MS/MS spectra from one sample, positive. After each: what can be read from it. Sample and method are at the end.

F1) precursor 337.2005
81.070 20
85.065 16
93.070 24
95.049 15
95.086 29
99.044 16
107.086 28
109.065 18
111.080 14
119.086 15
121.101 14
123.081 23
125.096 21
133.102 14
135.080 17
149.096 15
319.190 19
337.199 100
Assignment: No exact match. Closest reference: FA 18:3;O2 ([M+H-H2O]+ 293.2111), shifted by +43.9898 (+CO2). That gives C19H29O5+. Treat the relationship as a lead only. RT 219 s.
Peak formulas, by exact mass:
337.199: precursor
319.190: C19H27O4+ (loss of H2O)
149.096: C10H13O+
119.086: C9H11+
111.080: C7H11O+
109.065: C7H9O+
107.086: C8H11+
99.044: C5H7O2+
95.086: C7H11+
95.049: C6H7O+
93.070: C7H9+
85.065: C5H9O+
81.070: C6H9+

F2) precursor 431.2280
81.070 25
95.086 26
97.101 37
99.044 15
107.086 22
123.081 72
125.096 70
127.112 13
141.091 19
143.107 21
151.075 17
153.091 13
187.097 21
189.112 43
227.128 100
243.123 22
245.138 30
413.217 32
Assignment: The ion is C21H35O9+. RT 225 s.
Peak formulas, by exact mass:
413.217: C21H33O8+ (loss of H2O)
245.138: C12H21O5+
243.123: C12H19O5+
227.128: C12H19O4+
189.112: C9H17O4+
187.097: C9H15O4+
153.091: C9H13O2+
151.075: C9H11O2+
143.107: C8H15O2+
141.091: C8H13O2+
127.112: C8H15O+
107.086: C8H11+
99.044: C5H7O2+
97.101: C7H13+
95.086: C7H11+
81.070: C6H9+

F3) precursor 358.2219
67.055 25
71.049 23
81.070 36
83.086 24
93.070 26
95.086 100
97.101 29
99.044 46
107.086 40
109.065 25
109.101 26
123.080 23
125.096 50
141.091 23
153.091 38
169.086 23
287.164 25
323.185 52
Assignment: Likely formula C18H28O6 ([M+NH4]+, ion C18H32NO6+). RT 226 s.
Peak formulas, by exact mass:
323.185: C18H27O5+ (loss of H2O + NH3)
287.164: C18H23O3+ (loss of H9NO3)
169.086: C9H13O3+
153.091: C9H13O2+
141.091: C8H13O2+
109.101: C8H13+
109.065: C7H9O+
107.086: C8H11+
99.044: C5H7O2+
97.101: C7H13+
95.086: C7H11+
93.070: C7H9+
83.086: C6H11+
81.070: C6H9+
71.049: C4H7O+
67.055: C5H7+

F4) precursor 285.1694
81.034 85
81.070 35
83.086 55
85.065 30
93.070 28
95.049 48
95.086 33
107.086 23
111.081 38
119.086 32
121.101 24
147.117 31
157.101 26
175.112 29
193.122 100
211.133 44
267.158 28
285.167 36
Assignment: The ion is C15H25O5+. RT 228 s.
Peak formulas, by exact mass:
285.167: precursor
267.158: C15H23O4+ (loss of H2O)
211.133: C12H19O3+ (loss of C3H6O2)
193.122: C12H17O2+ (loss of C3H8O3)
175.112: C12H15O+
157.101: C12H13+
147.117: C11H15+
119.086: C9H11+
111.081: C7H11O+
107.086: C8H11+
95.086: C7H11+
95.049: C6H7O+
93.070: C7H9+
85.065: C5H9O+
83.086: C6H11+
81.070: C6H9+
81.034: C5H5O+

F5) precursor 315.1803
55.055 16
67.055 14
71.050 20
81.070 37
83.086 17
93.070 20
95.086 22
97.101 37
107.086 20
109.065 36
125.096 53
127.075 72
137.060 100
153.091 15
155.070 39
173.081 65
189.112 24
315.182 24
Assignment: The ion is C16H27O6+. RT 232 s.
Peak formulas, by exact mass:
315.182: precursor
189.112: C9H17O4+
173.081: C8H13O4+
155.070: C8H11O3+
153.091: C9H13O2+
137.060: C8H9O2+
127.075: C7H11O2+
109.065: C7H9O+
107.086: C8H11+
97.101: C7H13+
95.086: C7H11+
93.070: C7H9+
83.086: C6H11+
81.070: C6H9+
71.050: C4H7O+
67.055: C5H7+
55.055: C4H7+

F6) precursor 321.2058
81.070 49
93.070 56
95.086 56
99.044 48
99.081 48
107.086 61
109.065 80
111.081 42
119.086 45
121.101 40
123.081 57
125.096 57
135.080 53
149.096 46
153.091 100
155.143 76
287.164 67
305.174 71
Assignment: Likely formula C19H28O4 ([M+H]+, ion C19H29O4+). RT 236 s.
Peak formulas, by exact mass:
305.174: C18H25O4+ (loss of CH4)
287.164: C18H23O3+ (loss of CH6O)
155.143: C10H19O+
153.091: C9H13O2+
149.096: C10H13O+
119.086: C9H11+
111.081: C7H11O+
109.065: C7H9O+
107.086: C8H11+
99.081: C6H11O+
99.044: C5H7O2+
95.086: C7H11+
93.070: C7H9+
81.070: C6H9+

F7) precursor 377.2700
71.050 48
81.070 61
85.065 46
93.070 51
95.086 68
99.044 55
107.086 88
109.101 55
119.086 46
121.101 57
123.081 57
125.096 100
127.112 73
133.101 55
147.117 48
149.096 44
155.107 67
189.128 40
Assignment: Best ion formula, uncertain: C23H37O4+. Another ion of the same compound would help confirm this. RT 244 s.
Peak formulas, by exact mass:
189.128: C13H17O+
155.107: C9H15O2+
149.096: C10H13O+
147.117: C11H15+
127.112: C8H15O+
119.086: C9H11+
109.101: C8H13+
107.086: C8H11+
99.044: C5H7O2+
95.086: C7H11+
93.070: C7H9+
85.065: C5H9O+
81.070: C6H9+
71.050: C4H7O+

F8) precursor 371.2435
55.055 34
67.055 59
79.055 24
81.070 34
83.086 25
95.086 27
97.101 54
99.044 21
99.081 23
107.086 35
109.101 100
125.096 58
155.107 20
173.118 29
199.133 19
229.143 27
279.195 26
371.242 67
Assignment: The ion is C20H35O6+. RT 245 s.
Peak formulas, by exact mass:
371.242: precursor
279.195: C17H27O3+ (loss of C3H8O3)
229.143: C12H21O4+
199.133: C11H19O3+
173.118: C9H17O3+
155.107: C9H15O2+
109.101: C8H13+
107.086: C8H11+
99.081: C6H11O+
99.044: C5H7O2+
97.101: C7H13+
95.086: C7H11+
83.086: C6H11+
81.070: C6H9+
79.055: C6H7+
67.055: C5H7+
55.055: C4H7+

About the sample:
Organism: Homo sapiens
Mass spectrometer: Q Exactive
Preparation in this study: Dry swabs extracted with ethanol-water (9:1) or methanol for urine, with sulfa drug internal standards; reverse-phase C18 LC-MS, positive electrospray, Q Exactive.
Clinical group: healthy
Method: C18 positive ESI, Q Exactive
Extract: ethanol-water (9:1)
Material: nasal cavity
Data set: Amerindians UrbanizationGradient
Keywords: feces, urine, skin, urban
